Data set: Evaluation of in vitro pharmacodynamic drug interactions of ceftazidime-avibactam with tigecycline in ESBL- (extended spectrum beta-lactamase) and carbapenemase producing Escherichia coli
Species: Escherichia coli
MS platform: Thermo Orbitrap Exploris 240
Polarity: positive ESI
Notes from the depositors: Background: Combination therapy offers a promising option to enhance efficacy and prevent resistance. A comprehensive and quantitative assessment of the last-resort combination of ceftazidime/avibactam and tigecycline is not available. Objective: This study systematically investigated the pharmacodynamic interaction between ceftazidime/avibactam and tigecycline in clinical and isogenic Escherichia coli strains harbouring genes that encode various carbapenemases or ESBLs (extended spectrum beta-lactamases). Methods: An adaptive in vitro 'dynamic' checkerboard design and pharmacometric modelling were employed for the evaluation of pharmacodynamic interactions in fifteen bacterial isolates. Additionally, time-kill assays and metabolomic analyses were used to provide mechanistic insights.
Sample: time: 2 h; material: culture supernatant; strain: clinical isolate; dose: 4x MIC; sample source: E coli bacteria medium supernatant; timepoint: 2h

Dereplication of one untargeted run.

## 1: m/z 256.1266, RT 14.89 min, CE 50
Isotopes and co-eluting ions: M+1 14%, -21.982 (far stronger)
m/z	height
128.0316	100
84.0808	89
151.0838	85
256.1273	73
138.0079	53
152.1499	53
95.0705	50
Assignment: Likely formula C9H19N3O4 ([M+Na]+, ion C9H19N3NaO4+). Likely class: Carboxylic acids and derivatives. This ion alone may not settle the call. (p = 0.93).
Peak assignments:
m/z 256.1273 precursor
m/z 151.0838 C6H12N2NaO+
m/z 128.0316 C3H7NNaO3+
m/z 84.0808 C5H10N+

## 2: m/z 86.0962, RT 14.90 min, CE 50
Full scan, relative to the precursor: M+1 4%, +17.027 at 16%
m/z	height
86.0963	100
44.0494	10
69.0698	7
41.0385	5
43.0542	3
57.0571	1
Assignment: Ion formula C5H12N+; adduct and structure open. (p = 1.00).
Peak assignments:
m/z 86.0963 precursor
m/z 69.0698 C5H9+ (loss of NH3)
m/z 44.0494 C2H6N+ (loss of C3H6)
m/z 43.0542 C3H7+ (loss of C2H5N)
m/z 41.0385 C3H5+ (loss of C2H7N)

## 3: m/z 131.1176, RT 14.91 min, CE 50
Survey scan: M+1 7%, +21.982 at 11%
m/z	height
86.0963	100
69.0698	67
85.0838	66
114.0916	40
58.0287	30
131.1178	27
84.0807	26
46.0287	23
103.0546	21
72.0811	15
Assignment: Likely formula C6H14N2O ([M+H]+, ion C6H15N2O+). Likely class: Carboxylic acids and derivatives. (p = 0.96).
Structure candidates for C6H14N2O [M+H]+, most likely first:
45% N-(5-aminopentyl)formamide, NCCCCCNC=O
55% none of these
Peak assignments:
m/z 131.1178 precursor
m/z 114.0916 C6H12NO+ (loss of NH3)
m/z 86.0963 C5H12N+ (loss of CH3NO)
m/z 84.0807 C5H10N+ (loss of CH5NO)
m/z 72.0811 C4H10N+ (loss of C2H5NO)
m/z 69.0698 C5H9+ (loss of CH6N2O)
m/z 58.0287 C2H4NO+ (loss of C4H11N)
m/z 46.0287 CH4NO+ (loss of C5H11N)

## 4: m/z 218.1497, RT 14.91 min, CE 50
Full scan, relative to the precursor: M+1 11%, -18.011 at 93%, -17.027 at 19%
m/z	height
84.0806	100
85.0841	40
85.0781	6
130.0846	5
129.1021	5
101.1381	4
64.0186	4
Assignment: Ion formula C9H20N3O3+; adduct and structure open. Likely class: Carboxylic acids and derivatives. (p = 0.99).
Peak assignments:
m/z 129.1021 C6H13N2O+ (loss of C3H7NO2)
m/z 84.0806 C5H10N+

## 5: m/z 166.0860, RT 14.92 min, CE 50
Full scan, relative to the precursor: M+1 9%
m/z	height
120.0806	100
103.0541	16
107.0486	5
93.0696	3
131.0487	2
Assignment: Phenylalanine, C9H11NO2, [M+H]+, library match (level 2). SMILES NC(Cc1ccccc1)C(=O)O. (Carboxylic acids and derivatives).
Peak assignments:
m/z 131.0487 C9H7O+ (loss of H2O + NH3)
m/z 120.0806 C8H10N+ (loss of CH2O2)
m/z 107.0486 C7H7O+ (loss of C2H5NO)
m/z 103.0541 C8H7+ (loss of CH5NO2)
m/z 93.0696 C7H9+ (loss of C2H3NO2)
